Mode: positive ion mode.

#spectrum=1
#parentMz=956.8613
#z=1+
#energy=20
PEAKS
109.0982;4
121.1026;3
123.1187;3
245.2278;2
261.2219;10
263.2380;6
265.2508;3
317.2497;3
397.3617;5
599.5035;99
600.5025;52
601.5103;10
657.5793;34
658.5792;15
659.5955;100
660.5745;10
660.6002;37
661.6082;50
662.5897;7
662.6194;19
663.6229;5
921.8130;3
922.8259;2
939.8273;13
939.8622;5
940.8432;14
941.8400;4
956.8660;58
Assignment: triacylglycerol; TG 58:4; C61H110O6; [M+NH4]+. Retention 10.0 min.
Assigned peaks: 261.2219 = C18H29O+; 263.2380 = C18H31O+; 599.5035 = C39H67O4+; 657.5793 = C43H77O4+; 658.5792 = C42H76NO4+; 659.5955 = C43H79O4+; 940.8432 = C61H112O6+•; 956.8660 = precursor

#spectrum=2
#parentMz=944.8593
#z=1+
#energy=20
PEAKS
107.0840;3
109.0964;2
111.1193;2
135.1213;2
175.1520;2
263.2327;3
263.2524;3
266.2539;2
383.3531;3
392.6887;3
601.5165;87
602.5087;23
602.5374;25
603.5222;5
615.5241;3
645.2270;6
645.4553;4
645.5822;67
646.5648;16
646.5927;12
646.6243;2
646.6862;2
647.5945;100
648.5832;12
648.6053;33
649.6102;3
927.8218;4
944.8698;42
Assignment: The ion is C60H114NO6+. Likely class: Glycerolipids. Confidence 0.99. Retention 10.0 min.
Assigned peaks: 601.5165 = C39H69O4+; 602.5374 = C35H72NO6+; 645.5822 = C42H77O4+; 646.5927 = C42H78O4+•; 647.5945 = C42H79O4+; 944.8698 = precursor

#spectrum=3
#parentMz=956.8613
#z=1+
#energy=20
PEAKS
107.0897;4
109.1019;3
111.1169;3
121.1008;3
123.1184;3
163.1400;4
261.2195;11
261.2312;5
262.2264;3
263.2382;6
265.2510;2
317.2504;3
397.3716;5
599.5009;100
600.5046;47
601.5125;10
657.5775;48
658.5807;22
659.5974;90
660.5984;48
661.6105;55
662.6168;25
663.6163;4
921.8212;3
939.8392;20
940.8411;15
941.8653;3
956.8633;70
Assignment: The ion is C61H114NO6+. Confidence 0.99. Retention 10.1 min.
Assigned peaks: 263.2382 = C18H31O+; 599.5009 = C39H67O4+; 659.5974 = C43H79O4+; 661.6105 = C43H81O4+; 939.8392 = C61H111O6+ loss of NH3; 940.8411 = C61H112O6+•; 956.8633 = precursor

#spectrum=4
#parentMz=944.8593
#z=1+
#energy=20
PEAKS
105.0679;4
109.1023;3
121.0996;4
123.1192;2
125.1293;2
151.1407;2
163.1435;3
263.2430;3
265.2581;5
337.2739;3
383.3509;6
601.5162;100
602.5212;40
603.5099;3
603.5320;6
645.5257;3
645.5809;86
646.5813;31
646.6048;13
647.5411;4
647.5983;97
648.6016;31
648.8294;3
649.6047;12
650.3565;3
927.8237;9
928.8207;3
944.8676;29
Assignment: Lipid: TG 57:3 (C60H110O6, [M+NH4]+). Sum composition; the individual chains are not resolved. Retention 10.1 min.
Assigned peaks: 383.3509 = C24H47O3+; 601.5162 = C39H69O4+; 603.5320 = C39H71O4+; 645.5809 = C42H77O4+; 647.5983 = C42H79O4+; 944.8676 = precursor

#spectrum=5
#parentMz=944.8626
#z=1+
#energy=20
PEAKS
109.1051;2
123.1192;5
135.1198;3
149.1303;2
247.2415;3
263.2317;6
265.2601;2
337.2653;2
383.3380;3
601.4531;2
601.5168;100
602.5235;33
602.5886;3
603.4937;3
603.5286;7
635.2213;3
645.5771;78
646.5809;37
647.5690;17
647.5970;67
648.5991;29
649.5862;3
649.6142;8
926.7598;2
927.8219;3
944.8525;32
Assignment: Lipid: TG 57:3 (C60H110O6, [M+NH4]+). Retention 10.1 min.
Assigned peaks: 601.5168 = C39H69O4+; 602.5235 = C39H70O4+•; 647.5970 = C42H79O4+; 649.6142 = C42H81O4+

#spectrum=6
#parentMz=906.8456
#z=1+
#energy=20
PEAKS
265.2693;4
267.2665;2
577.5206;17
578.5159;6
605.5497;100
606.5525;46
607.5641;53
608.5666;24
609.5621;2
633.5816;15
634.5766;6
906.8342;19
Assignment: triacylglycerol; TG 54:1; C57H108O6; [M+NH4]+. Only the total of carbons and double bonds is known. Retention 10.1 min.
Assigned peaks: 577.5206 = C37H69O4+; 578.5159 = C36H68NO4+; 605.5497 = C39H73O4+; 607.5641 = C39H75O4+; 633.5816 = C41H77O4+; 634.5766 = C40H76NO4+

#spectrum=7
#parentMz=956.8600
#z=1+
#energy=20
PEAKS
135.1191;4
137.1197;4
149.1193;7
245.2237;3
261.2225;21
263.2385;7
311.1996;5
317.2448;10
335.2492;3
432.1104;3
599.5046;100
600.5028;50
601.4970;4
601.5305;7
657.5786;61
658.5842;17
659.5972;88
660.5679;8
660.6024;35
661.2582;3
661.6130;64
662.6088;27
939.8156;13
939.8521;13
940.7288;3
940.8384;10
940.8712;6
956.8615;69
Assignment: The ion is C61H114NO6+. Confidence 0.99. Retention 10.1 min.
Assigned peaks: 261.2225 = C18H29O+; 263.2385 = C18H31O+; 311.1996 = C21H27O2+; 599.5046 = C39H67O4+; 657.5786 = C43H77O4+; 659.5972 = C43H79O4+; 661.6130 = C43H81O4+; 662.6088 = C42H80NO4+; 940.8384 = C60H110NO6+ loss of CH4; 956.8615 = precursor

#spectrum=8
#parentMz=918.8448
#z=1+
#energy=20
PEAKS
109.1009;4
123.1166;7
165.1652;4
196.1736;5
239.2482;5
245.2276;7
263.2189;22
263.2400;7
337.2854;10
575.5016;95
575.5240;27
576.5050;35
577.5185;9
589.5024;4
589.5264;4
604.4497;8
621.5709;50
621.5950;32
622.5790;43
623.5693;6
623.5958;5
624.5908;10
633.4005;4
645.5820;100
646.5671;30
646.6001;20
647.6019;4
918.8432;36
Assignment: The ion is C58H112NO6+. Likely class: Glycerolipids. Confidence 0.99. Retention 10.1 min.
Assigned peaks: 109.1009 = C8H13+; 123.1166 = C9H15+; 245.2276 = C18H29+; 575.5016 = C37H67O4+; 575.5240 = C34H71O6+; 577.5185 = C37H69O4+; 622.5790 = C39H76NO4+; 623.5958 = C40H79O4+; 624.5908 = C39H78NO4+; 645.5820 = C42H77O4+; 646.6001 = C38H80NO6+; 918.8432 = precursor

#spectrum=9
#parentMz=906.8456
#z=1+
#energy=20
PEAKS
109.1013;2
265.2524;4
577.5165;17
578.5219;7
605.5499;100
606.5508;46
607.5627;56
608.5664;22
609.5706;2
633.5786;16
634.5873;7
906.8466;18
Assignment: triacylglycerol; TG 54:1; C57H108O6; [M+NH4]+. Retention 10.1 min.
Assigned peaks: 577.5165 = C37H69O4+; 605.5499 = C39H73O4+; 607.5627 = C39H75O4+; 633.5786 = C41H77O4+; 906.8466 = precursor

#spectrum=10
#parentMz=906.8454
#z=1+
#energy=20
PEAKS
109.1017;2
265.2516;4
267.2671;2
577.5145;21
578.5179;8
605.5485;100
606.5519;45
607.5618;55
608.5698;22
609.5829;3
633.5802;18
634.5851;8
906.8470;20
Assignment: triacylglycerol; TG 54:1; C57H108O6; [M+NH4]+. Sum composition; the individual chains are not resolved. Retention 10.1 min.
Assigned peaks: 605.5485 = C39H73O4+; 633.5802 = C41H77O4+; 906.8470 = precursor

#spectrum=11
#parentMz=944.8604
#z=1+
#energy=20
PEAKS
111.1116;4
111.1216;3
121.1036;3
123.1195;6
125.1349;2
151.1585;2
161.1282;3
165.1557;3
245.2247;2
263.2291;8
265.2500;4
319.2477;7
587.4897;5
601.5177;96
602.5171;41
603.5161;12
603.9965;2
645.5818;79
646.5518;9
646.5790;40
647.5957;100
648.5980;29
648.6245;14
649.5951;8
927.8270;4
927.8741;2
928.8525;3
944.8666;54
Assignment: The ion is C60H114NO6+. Confidence 0.99. Retention 10.1 min.
Assigned peaks: 319.2477 = C17H35O5+; 601.5177 = C39H69O4+; 602.5171 = C38H68NO4+; 645.5818 = C42H77O4+; 646.5790 = C41H76NO4+; 647.5957 = C42H79O4+; 944.8666 = precursor

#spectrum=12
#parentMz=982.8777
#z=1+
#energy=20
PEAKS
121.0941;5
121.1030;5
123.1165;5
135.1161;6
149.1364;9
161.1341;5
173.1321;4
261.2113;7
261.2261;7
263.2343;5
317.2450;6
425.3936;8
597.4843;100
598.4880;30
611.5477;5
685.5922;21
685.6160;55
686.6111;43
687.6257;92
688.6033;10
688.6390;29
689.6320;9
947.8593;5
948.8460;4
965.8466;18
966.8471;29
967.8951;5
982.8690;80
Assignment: Formula only (level 4): ion C63H116NO6+; adduct uncertain. Retention 10.1 min.
Assigned peaks: 123.1165 = C9H15+; 135.1161 = C10H15+; 597.4843 = C39H65O4+; 685.6160 = C45H81O4+; 686.6111 = C44H80NO4+; 687.6257 = C45H83O4+; 688.6033 = C44H80O5+•; 688.6390 = C45H84O4+•; 966.8471 = C62H112NO6+ loss of CH4; 982.8690 = precursor

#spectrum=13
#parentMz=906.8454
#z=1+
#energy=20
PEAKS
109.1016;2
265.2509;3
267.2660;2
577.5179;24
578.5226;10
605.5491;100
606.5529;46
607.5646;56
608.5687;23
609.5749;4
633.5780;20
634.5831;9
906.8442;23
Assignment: triacylglycerol; TG 54:1; C57H108O6; [M+NH4]+. Only the total of carbons and double bonds is known. Retention 10.1 min.
Assigned peaks: 577.5179 = C37H69O4+; 605.5491 = C39H73O4+; 607.5646 = C39H75O4+; 633.5780 = C41H77O4+; 906.8442 = precursor

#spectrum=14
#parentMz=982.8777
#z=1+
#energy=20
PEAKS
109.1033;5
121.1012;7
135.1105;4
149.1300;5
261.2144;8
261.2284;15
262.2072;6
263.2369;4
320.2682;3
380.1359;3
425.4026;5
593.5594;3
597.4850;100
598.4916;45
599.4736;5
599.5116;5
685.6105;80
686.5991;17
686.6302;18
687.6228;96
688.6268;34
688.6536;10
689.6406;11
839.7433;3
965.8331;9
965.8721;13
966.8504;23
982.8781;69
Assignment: The ion is C63H116NO6+. Confidence 1.00. Retention 10.1 min.
Assigned peaks: 121.1012 = C9H13+; 597.4850 = C39H65O4+; 685.6105 = C45H81O4+; 686.6302 = C41H84NO6+; 689.6406 = C45H85O4+; 965.8721 = C63H115NO5+•; 966.8504 = C62H112NO6+ loss of CH4; 982.8781 = precursor

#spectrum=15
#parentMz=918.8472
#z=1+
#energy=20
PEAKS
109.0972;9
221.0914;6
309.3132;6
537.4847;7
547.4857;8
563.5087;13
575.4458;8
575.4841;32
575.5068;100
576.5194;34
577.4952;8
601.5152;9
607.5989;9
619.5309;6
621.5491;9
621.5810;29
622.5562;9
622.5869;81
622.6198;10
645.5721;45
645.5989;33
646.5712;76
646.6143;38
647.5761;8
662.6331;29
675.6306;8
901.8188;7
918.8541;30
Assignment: The ion is C58H112NO6+. Likely class: Glycerolipids. Confidence 0.96. Retention 10.1 min.
Assigned peaks: 537.4847 = C34H65O4+; 575.5068 = C37H67O4+; 576.5194 = C33H70NO6+; 607.5989 = C40H79O3+; 619.5309 = C39H71O5+; 621.5491 = C39H73O5+; 621.5810 = C40H77O4+; 645.5721 = C41H75NO4+•; 645.5989 = C39H81O6+; 646.6143 = C42H80NO3+; 675.6306 = C44H83O4+; 901.8188 = C58H109O6+ loss of NH3; 918.8541 = precursor

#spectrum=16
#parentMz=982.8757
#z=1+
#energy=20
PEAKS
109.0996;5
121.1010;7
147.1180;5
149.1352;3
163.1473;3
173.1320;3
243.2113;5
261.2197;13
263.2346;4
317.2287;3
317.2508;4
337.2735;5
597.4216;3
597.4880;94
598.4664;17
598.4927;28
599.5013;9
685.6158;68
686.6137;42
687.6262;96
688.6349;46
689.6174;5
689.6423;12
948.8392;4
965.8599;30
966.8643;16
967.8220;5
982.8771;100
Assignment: [M+NH4]+ of TG 60:5, C63H112O6 (rule-based lipid annotation). Only the total of carbons and double bonds is known. Retention 10.1 min.
Assigned peaks: 121.1010 = C9H13+; 243.2113 = C18H27+; 337.2735 = C21H37O3+; 597.4880 = C39H65O4+; 599.5013 = C39H67O4+; 685.6158 = C45H81O4+; 687.6262 = C45H83O4+; 688.6349 = C45H84O4+•; 689.6423 = C45H85O4+; 948.8392 = C62H110NO5+ loss of CH6O; 966.8643 = C63H114O6+•; 982.8771 = precursor

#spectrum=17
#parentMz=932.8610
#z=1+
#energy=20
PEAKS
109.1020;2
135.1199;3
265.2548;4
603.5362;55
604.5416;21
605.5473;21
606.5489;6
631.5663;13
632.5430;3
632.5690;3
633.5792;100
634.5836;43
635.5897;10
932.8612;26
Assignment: triacylglycerol; TG 56:2; C59H110O6; [M+NH4]+. Sum composition; the individual chains are not resolved. Retention 10.1 min.
Assigned peaks: 603.5362 = C39H71O4+; 605.5473 = C39H73O4+; 631.5663 = C41H75O4+; 633.5792 = C41H77O4+; 932.8612 = precursor

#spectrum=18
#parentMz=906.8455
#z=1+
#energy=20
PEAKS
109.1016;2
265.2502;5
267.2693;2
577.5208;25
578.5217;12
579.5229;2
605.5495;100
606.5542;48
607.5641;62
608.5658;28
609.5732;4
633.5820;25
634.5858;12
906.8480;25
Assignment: triacylglycerol; TG 54:1; C57H108O6; [M+NH4]+. Sum composition; the individual chains are not resolved. Retention 10.2 min.
Assigned peaks: 577.5208 = C37H69O4+; 605.5495 = C39H73O4+; 607.5641 = C39H75O4+; 633.5820 = C41H77O4+; 906.8480 = precursor

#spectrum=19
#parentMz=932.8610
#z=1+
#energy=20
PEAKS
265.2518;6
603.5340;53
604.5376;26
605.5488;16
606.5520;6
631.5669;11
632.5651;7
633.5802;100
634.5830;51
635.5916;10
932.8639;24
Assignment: Lipid: TG 56:2 (C59H110O6, [M+NH4]+). Retention 10.2 min.
Assigned peaks: 265.2518 = C18H33O+; 603.5340 = C39H71O4+; 605.5488 = C39H73O4+; 631.5669 = C41H75O4+; 632.5651 = C40H74NO4+; 633.5802 = C41H77O4+; 932.8639 = precursor

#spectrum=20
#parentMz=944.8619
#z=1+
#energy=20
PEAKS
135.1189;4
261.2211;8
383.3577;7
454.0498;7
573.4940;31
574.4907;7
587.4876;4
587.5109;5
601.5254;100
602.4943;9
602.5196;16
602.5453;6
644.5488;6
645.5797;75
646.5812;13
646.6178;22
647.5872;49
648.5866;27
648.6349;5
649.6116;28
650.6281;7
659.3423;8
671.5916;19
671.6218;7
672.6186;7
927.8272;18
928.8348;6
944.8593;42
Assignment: The ion is C60H114NO6+. Confidence 0.96. Retention 10.2 min.
Assigned peaks: 261.2211 = C18H29O+; 645.5797 = C42H77O4+; 647.5872 = C41H77NO4+•; 649.6116 = C42H81O4+; 928.8348 = C59H110NO6+ loss of CH4; 944.8593 = precursor

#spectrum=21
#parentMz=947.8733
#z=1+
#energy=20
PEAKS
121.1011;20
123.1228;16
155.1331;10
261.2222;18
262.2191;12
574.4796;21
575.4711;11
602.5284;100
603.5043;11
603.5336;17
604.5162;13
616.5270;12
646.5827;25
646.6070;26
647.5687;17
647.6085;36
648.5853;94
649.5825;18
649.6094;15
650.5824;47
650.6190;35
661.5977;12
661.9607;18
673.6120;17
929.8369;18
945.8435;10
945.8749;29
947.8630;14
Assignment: The ion is C59H115N2O6+. Another ion of the same compound would help confirm this. Confidence 0.96. Retention 10.2 min.
Assigned peaks: 121.1011 = C9H13+; 261.2222 = C18H29O+; 602.5284 = C39H70O4+•; 604.5162 = C37H68N2O4+•; 647.5687 = C40H75N2O4+; 647.6085 = C41H79N2O3+; 649.6094 = C42H81O4+; 661.5977 = C42H79NO4+•; 929.8369 = C59H111NO6+•

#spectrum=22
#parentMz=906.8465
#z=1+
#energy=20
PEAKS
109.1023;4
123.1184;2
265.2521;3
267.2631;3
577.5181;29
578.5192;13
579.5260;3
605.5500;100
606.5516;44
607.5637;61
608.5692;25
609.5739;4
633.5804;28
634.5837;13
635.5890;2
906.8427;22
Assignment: Lipid: TG 54:1 (C57H108O6, [M+NH4]+). Sum composition; the individual chains are not resolved. Retention 10.2 min.
Assigned peaks: 577.5181 = C37H69O4+; 605.5500 = C39H73O4+; 607.5637 = C39H75O4+; 633.5804 = C41H77O4+; 906.8427 = precursor

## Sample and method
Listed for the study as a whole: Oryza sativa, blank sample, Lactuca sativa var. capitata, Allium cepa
MS platform: Waters Xevo G2 Q-Tof
This injection: cultivar: Masshokutou; bio material: MAFF:JP27603; tissue: seed; organism: Glycine max; biomaterial provider: NARO Genebank
Study: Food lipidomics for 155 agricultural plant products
